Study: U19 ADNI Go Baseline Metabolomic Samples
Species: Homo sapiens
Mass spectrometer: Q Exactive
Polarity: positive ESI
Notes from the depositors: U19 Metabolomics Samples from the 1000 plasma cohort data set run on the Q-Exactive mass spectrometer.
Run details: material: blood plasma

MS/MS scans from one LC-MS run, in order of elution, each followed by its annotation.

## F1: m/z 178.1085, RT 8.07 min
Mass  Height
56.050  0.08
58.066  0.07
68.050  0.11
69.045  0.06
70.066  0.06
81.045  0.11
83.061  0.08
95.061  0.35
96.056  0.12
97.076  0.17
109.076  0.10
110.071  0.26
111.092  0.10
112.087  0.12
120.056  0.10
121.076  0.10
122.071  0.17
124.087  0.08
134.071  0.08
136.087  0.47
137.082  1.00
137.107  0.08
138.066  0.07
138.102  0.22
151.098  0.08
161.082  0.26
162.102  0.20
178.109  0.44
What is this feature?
The ion is C8H12N5+. Estimated probability 1.00.
Assigned peaks: 178.109 = C8H12N5+ (precursor) | 161.082 = C8H9N4+ (loss of NH3) | 151.098 = C7H11N4+ (loss of HCN) | 138.102 = C7H12N3+ (loss of CN2) | 137.082 = C6H9N4+ (loss of C2H3N) | 136.087 = C7H10N3+ (loss of CH2N2) | 134.071 = C7H8N3+ (loss of CH4N2) | 124.087 = C6H10N3+ (loss of C2H2N2) | 122.071 = C6H8N3+ (loss of C2H4N2) | 121.076 = C7H9N2+ (loss of CH3N3) | 120.056 = C6H6N3+ (loss of C2H6N2) | 112.087 = C5H10N3+ (loss of C3H2N2) | 111.092 = C6H11N2+ (loss of C2HN3) | 110.071 = C5H8N3+ (loss of C3H4N2) | 109.076 = C6H9N2+ (loss of C2H3N3) | 97.076 = C5H9N2+ (loss of C3H3N3) | 96.056 = C4H6N3+ (loss of C4H6N2) | 95.061 = C5H7N2+ (loss of C3H5N3) | 83.061 = C4H7N2+ (loss of C4H5N3) | 81.045 = C4H5N2+ (loss of C4H7N3) | 70.066 = C4H8N+ (loss of C4H4N4) | 69.045 = C3H5N2+ (loss of C5H7N3) | 68.050 = C4H6N+ (loss of C4H6N4) | 58.066 = C3H8N+ (loss of C5H4N4) | 56.050 = C3H6N+ (loss of C5H6N4)

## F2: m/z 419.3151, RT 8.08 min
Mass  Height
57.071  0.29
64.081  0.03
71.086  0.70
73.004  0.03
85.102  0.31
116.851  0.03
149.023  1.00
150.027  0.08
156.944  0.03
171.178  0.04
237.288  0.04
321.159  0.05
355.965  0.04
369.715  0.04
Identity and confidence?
Unknown.

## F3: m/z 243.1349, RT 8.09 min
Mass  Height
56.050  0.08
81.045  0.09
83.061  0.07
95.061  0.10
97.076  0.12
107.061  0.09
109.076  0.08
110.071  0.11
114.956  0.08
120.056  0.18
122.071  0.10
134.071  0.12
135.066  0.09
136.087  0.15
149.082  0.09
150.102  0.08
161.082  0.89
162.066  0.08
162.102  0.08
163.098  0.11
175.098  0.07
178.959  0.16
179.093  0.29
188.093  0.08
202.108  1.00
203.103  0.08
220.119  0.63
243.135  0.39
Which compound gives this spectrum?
The ion is C12H15N6+. Another ion of the same compound would help confirm this. Estimated probability 0.98.
Assigned peaks: 243.135 = C12H15N6+ (precursor) | 203.103 = C9H11N6+ (loss of C3H4) | 202.108 = C10H12N5+ (loss of C2H3N) | 188.093 = C9H10N5+ (loss of C3H5N) | 175.098 = C9H11N4+ (loss of C3H4N2) | 163.098 = C8H11N4+ (loss of C4H4N2) | 162.102 = C9H12N3+ (loss of C3H3N3) | 161.082 = C8H9N4+ (loss of C4H6N2) | 150.102 = C8H12N3+ (loss of C4H3N3) | 149.082 = C7H9N4+ (loss of C5H6N2) | 136.087 = C7H10N3+ (loss of C5H5N3) | 135.066 = C6H7N4+ (loss of C6H8N2) | 134.071 = C7H8N3+ (loss of C5H7N3) | 122.071 = C6H8N3+ (loss of C6H7N3) | 120.056 = C6H6N3+ (loss of C6H9N3) | 110.071 = C5H8N3+ (loss of C7H7N3) | 109.076 = C6H9N2+ (loss of C6H6N4) | 107.061 = C6H7N2+ (loss of C6H8N4) | 97.076 = C5H9N2+ (loss of C7H6N4) | 95.061 = C5H7N2+ (loss of C7H8N4) | 83.061 = C4H7N2+ (loss of C8H8N4) | 81.045 = C4H5N2+ (loss of C8H10N4) | 56.050 = C3H6N+ (loss of C9H9N5)

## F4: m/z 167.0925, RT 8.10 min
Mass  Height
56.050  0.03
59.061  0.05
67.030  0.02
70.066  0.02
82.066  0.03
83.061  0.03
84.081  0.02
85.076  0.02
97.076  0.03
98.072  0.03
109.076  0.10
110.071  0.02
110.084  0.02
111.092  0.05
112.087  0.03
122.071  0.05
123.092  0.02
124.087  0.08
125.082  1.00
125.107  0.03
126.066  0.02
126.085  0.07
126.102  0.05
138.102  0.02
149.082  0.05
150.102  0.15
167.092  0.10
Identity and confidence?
The ion is C7H11N4O+. Likely class: Organonitrogen compounds. Estimated probability 0.92.
Assigned peaks: 167.092 = C7H11N4O+ (precursor) | 149.082 = C7H9N4+ (loss of H2O) | 125.082 = C5H9N4+ (loss of C2H2O) | 124.087 = C6H10N3+ (loss of HNCO) | 122.071 = C6H8N3+ (loss of CH3NO) | 111.092 = C6H11N2+ (loss of CN2O) | 109.076 = C6H9N2+ (loss of CH2N2O) | 59.061 = C2H7N2+ (loss of C5H4N2O)

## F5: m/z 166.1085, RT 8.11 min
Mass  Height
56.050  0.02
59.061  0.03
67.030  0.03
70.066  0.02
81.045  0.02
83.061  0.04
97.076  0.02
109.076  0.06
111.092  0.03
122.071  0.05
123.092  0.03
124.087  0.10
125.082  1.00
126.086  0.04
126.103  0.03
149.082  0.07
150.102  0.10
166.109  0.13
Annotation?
The ion is C7H12N5+. Estimated probability 1.00.
Assigned peaks: 166.109 = C7H12N5+ (precursor) | 149.082 = C7H9N4+ (loss of NH3) | 125.082 = C5H9N4+ (loss of C2H3N) | 124.087 = C6H10N3+ (loss of CH2N2) | 122.071 = C6H8N3+ (loss of CH4N2) | 109.076 = C6H9N2+ (loss of CH3N3) | 83.061 = C4H7N2+ (loss of C3H5N3)

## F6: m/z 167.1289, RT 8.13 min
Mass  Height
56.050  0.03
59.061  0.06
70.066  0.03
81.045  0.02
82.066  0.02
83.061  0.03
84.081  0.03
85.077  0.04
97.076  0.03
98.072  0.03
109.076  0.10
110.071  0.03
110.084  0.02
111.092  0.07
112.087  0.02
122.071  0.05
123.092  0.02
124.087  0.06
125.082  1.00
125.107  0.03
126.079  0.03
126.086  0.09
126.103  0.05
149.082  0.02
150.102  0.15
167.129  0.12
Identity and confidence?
The ion is C8H15N4+. Estimated probability 1.00.
Assigned peaks: 167.129 = C8H15N4+ (precursor) | 150.102 = C8H12N3+ (loss of NH3) | 126.103 = C6H12N3+ (loss of C2H3N) | 125.082 = C5H9N4+ (loss of C3H6) | 124.087 = C6H10N3+ (loss of C2H5N) | 122.071 = C6H8N3+ (loss of C2H7N) | 111.092 = C6H11N2+ (loss of C2H4N2) | 109.076 = C6H9N2+ (loss of C2H6N2) | 59.061 = C2H7N2+ (loss of C6H8N2)

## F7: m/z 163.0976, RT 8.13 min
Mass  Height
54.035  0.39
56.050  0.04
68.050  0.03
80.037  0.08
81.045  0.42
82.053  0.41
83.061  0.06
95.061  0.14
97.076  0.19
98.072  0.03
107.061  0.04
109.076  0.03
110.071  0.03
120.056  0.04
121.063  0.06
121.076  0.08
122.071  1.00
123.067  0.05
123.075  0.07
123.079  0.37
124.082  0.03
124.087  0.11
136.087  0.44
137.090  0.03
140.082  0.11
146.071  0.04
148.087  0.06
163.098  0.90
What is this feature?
The ion is C8H11N4+. Estimated probability 1.00.
Assigned peaks: 163.098 = C8H11N4+ (precursor) | 136.087 = C7H10N3+ (loss of HCN) | 124.087 = C6H10N3+ (loss of C2HN) | 123.079 = C6H9N3+• | 123.067 = C5H7N4+ (loss of C3H4) | 122.071 = C6H8N3+ (loss of C2H3N) | 121.076 = C7H9N2+ (loss of CH2N2) | 120.056 = C6H6N3+ (loss of C2H5N) | 107.061 = C6H7N2+ (loss of C2H4N2) | 97.076 = C5H9N2+ (loss of C3H2N2) | 95.061 = C5H7N2+ (loss of C3H4N2) | 83.061 = C4H7N2+ (loss of C4H4N2) | 81.045 = C4H5N2+ (loss of C4H6N2) | 56.050 = C3H6N+ (loss of C5H5N3) | 54.035 = C3H4N+ (loss of C5H7N3)

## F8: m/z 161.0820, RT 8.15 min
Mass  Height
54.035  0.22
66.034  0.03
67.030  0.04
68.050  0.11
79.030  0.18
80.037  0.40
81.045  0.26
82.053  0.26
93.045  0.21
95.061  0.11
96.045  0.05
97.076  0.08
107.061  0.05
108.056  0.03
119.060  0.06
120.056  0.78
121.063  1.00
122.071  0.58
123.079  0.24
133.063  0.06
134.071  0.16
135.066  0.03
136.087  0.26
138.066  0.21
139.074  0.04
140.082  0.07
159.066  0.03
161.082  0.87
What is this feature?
The ion is C8H9N4+. Estimated probability 1.00.
Assigned peaks: 161.082 = C8H9N4+ (precursor) | 134.071 = C7H8N3+ (loss of HCN) | 122.071 = C6H8N3+ (loss of C2HN) | 121.063 = C6H7N3+• | 120.056 = C6H6N3+ (loss of C2H3N) | 119.060 = C7H7N2+ (loss of CH2N2) | 107.061 = C6H7N2+ (loss of C2H2N2) | 95.061 = C5H7N2+ (loss of C3H2N2) | 93.045 = C5H5N2+ (loss of C3H4N2) | 81.045 = C4H5N2+ (loss of C4H4N2) | 80.037 = C4H4N2+• | 79.030 = C4H3N2+ (loss of C4H6N2) | 68.050 = C4H6N+ (loss of C4H3N3) | 54.035 = C3H4N+ (loss of C5H5N3)

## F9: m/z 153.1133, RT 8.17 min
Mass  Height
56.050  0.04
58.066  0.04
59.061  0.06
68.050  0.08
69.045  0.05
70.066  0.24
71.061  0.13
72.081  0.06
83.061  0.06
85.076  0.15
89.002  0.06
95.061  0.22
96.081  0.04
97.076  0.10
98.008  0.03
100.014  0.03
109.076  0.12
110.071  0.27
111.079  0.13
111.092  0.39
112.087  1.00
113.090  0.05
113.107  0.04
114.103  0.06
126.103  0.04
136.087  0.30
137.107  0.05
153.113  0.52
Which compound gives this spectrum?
The ion is C7H13N4+. Estimated probability 1.00.
Assigned peaks: 153.113 = C7H13N4+ (precursor) | 136.087 = C7H10N3+ (loss of NH3) | 114.103 = C5H12N3+ (loss of C2HN) | 112.087 = C5H10N3+ (loss of C2H3N) | 111.092 = C6H11N2+ (loss of CH2N2) | 110.071 = C5H8N3+ (loss of C2H5N) | 109.076 = C6H9N2+ (loss of CH4N2) | 97.076 = C5H9N2+ (loss of C2H4N2) | 95.061 = C5H7N2+ (loss of C2H6N2) | 85.076 = C4H9N2+ (loss of C3H4N2) | 83.061 = C4H7N2+ (loss of C3H6N2) | 72.081 = C4H10N+ (loss of C3H3N3) | 71.061 = C3H7N2+ (loss of C4H6N2) | 70.066 = C4H8N+ (loss of C3H5N3) | 69.045 = C3H5N2+ (loss of C4H8N2) | 68.050 = C4H6N+ (loss of C3H7N3) | 59.061 = C2H7N2+ (loss of C5H6N2) | 58.066 = C3H8N+ (loss of C4H5N3) | 56.050 = C3H6N+ (loss of C4H7N3)

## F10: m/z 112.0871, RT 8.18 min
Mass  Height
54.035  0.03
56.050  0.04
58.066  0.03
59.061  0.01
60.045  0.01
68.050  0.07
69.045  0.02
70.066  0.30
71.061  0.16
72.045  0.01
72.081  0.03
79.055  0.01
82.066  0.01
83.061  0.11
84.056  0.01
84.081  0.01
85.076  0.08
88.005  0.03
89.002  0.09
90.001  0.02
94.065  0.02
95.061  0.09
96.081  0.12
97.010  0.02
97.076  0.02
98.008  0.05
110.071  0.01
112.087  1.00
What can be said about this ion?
The ion is C5H10N3+. Estimated probability 1.00.
Assigned peaks: 112.087 = C5H10N3+ (precursor) | 95.061 = C5H7N2+ (loss of NH3) | 85.076 = C4H9N2+ (loss of HCN) | 83.061 = C4H7N2+ (loss of CH3N) | 72.081 = C4H10N+ (loss of CN2) | 71.061 = C3H7N2+ (loss of C2H3N) | 70.066 = C4H8N+ (loss of CH2N2) | 69.045 = C3H5N2+ (loss of C2H5N) | 68.050 = C4H6N+ (loss of CH4N2) | 58.066 = C3H8N+ (loss of C2H2N2) | 56.050 = C3H6N+ (loss of C2H4N2) | 54.035 = C3H4N+ (loss of C2H6N2)

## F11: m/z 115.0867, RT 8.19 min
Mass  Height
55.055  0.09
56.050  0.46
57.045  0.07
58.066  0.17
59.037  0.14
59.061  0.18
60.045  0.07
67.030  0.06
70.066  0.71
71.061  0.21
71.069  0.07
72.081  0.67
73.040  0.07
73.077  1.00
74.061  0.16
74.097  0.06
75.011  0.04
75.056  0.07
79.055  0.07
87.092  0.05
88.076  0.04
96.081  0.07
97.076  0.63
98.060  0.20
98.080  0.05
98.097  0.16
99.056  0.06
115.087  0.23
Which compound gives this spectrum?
C5H11N2O+; most likely C5H10N2O as [M+H]+. No structure assigned. Estimated probability 0.91.
Assigned peaks: 115.087 = C5H11N2O+ (precursor) | 99.056 = C4H7N2O+ (loss of CH4) | 98.060 = C5H8NO+ (loss of NH3) | 97.076 = C5H9N2+ (loss of H2O) | 87.092 = C4H11N2+ (loss of CO) | 75.056 = C2H7N2O+ (loss of C3H4) | 74.061 = C3H8NO+ (loss of C2H3N) | 73.077 = C3H9N2+ (loss of C2H2O) | 73.040 = C2H5N2O+ (loss of C3H6) | 72.081 = C4H10N+ (loss of HNCO) | 71.061 = C3H7N2+ (loss of C2H4O) | 70.066 = C4H8N+ (loss of CH3NO) | 67.030 = C3H3N2+ (loss of C2H8O) | 60.045 = C2H6NO+ (loss of C3H5N) | 59.061 = C2H7N2+ (loss of C3H4O) | 58.066 = C3H8N+ (loss of C2H3NO) | 57.045 = C2H5N2+ (loss of C3H6O) | 56.050 = C3H6N+ (loss of C2H5NO) | 55.055 = C4H7+ (loss of CH4N2O)

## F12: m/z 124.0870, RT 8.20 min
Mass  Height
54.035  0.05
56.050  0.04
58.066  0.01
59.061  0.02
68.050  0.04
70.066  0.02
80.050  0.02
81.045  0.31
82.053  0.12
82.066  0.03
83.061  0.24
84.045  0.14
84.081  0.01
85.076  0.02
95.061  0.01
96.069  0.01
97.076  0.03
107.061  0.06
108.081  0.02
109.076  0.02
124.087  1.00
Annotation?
The ion is C6H10N3+. Estimated probability 1.00.
Assigned peaks: 124.087 = C6H10N3+ (precursor) | 107.061 = C6H7N2+ (loss of NH3) | 97.076 = C5H9N2+ (loss of HCN) | 95.061 = C5H7N2+ (loss of CH3N) | 85.076 = C4H9N2+ (loss of C2HN) | 83.061 = C4H7N2+ (loss of C2H3N) | 82.066 = C5H8N+ (loss of CH2N2) | 81.045 = C4H5N2+ (loss of C2H5N) | 80.050 = C5H6N+ (loss of CH4N2) | 70.066 = C4H8N+ (loss of C2H2N2) | 68.050 = C4H6N+ (loss of C2H4N2) | 59.061 = C2H7N2+ (loss of C4H3N) | 56.050 = C3H6N+ (loss of C3H4N2) | 54.035 = C3H4N+ (loss of C3H6N2)

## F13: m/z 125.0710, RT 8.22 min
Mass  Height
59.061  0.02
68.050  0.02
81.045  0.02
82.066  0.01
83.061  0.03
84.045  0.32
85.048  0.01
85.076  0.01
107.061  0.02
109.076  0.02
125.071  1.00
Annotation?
The ion is C6H9N2O+. Estimated probability 1.00.
Assigned peaks: 125.071 = C6H9N2O+ (precursor) | 107.061 = C6H7N2+ (loss of H2O) | 84.045 = C4H6NO+ (loss of C2H3N) | 83.061 = C4H7N2+ (loss of C2H2O) | 81.045 = C4H5N2+ (loss of C2H4O) | 68.050 = C4H6N+ (loss of C2H3NO) | 59.061 = C2H7N2+ (loss of C4H2O)

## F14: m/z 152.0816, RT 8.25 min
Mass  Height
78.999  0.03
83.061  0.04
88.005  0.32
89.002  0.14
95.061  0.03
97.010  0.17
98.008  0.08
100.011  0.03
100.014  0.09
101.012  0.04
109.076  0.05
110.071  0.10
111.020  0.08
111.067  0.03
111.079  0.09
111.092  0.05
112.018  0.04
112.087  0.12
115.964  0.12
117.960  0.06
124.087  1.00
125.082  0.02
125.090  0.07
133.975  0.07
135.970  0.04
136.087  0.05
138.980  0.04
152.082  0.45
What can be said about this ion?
The ion is C7H10N3O+. Estimated probability 0.98.
Assigned peaks: 152.082 = C7H10N3O+ (precursor) | 124.087 = C6H10N3+ (loss of CO) | 110.071 = C5H8N3+ (loss of C2H2O) | 109.076 = C6H9N2+ (loss of HNCO)
Possible structures (probability): 1-Methyl-L-histidine, Cn1cnc(CC(N)C(=O)O)c1 as [M+H-H2O]+ 0.28 | N-Methylhistidine, CNC(Cc1cnc[nH]1)C(=O)O as [M+H-H2O]+ 0.08 | 3-methylhistidine, C[n+]1c[nH]cc1CC(N)C(=O)O as [M+H-H2O]+ 0.04 | other 0.60

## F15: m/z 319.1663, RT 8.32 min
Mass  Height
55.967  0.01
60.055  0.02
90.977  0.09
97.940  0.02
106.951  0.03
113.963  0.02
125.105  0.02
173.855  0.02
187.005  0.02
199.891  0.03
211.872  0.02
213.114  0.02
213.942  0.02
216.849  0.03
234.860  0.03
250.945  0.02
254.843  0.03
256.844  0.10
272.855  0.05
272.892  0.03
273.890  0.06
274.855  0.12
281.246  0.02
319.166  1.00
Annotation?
No confident match or formula.

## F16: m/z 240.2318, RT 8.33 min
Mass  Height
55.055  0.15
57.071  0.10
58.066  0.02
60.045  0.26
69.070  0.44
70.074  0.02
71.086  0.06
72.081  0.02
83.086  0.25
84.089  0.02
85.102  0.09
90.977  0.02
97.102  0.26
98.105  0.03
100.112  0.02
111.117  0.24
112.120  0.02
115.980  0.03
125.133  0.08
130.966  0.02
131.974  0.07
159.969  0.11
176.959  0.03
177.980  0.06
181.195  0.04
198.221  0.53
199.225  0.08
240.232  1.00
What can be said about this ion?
The ion is C15H30NO+. Estimated probability 1.00.
Assigned peaks: 240.232 = C15H30NO+ (precursor) | 198.221 = C13H28N+ (loss of C2H2O) | 181.195 = C13H25+ (loss of C2H5NO) | 125.133 = C9H17+ (loss of C6H13NO) | 111.117 = C8H15+ (loss of C7H15NO) | 100.112 = C6H14N+ (loss of C9H16O) | 97.102 = C7H13+ (loss of C8H17NO) | 85.102 = C6H13+ (loss of C9H17NO) | 83.086 = C6H11+ (loss of C9H19NO) | 71.086 = C5H11+ (loss of C10H19NO) | 69.070 = C5H9+ (loss of C10H21NO) | 60.045 = C2H6NO+ (loss of C13H24) | 57.071 = C4H9+ (loss of C11H21NO) | 55.055 = C4H7+ (loss of C11H23NO)

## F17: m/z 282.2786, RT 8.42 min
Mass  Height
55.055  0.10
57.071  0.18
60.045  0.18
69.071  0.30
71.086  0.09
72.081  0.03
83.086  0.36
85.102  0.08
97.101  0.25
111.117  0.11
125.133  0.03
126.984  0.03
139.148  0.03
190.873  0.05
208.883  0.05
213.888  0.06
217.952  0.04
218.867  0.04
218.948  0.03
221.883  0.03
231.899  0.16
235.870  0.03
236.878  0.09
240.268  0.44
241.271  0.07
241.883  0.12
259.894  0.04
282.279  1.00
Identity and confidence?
The ion is C18H36NO+. Estimated probability 1.00.
Assigned peaks: 282.279 = C18H36NO+ (precursor) | 240.268 = C16H34N+ (loss of C2H2O) | 139.148 = C10H19+ (loss of C8H17NO) | 125.133 = C9H17+ (loss of C9H19NO) | 111.117 = C8H15+ (loss of C10H21NO) | 97.101 = C7H13+ (loss of C11H23NO) | 85.102 = C6H13+ (loss of C12H23NO) | 83.086 = C6H11+ (loss of C12H25NO) | 72.081 = C4H10N+ | 71.086 = C5H11+ | 69.071 = C5H9+ | 60.045 = C2H6NO+ | 57.071 = C4H9+ | 55.055 = C4H7+
Possible structures (probability): CCCCCCC=CCCCCCCCCNC(C)=O as [M+H]+ (in silico) 0.09 | N-[(2S,3R)-3-hydroxyhexadecan-2-yl]acetamide, CCCCCCCCCCCCCC(O)C(C)NC(C)=O as [M+H-H2O]+ 0.03 | other 0.88
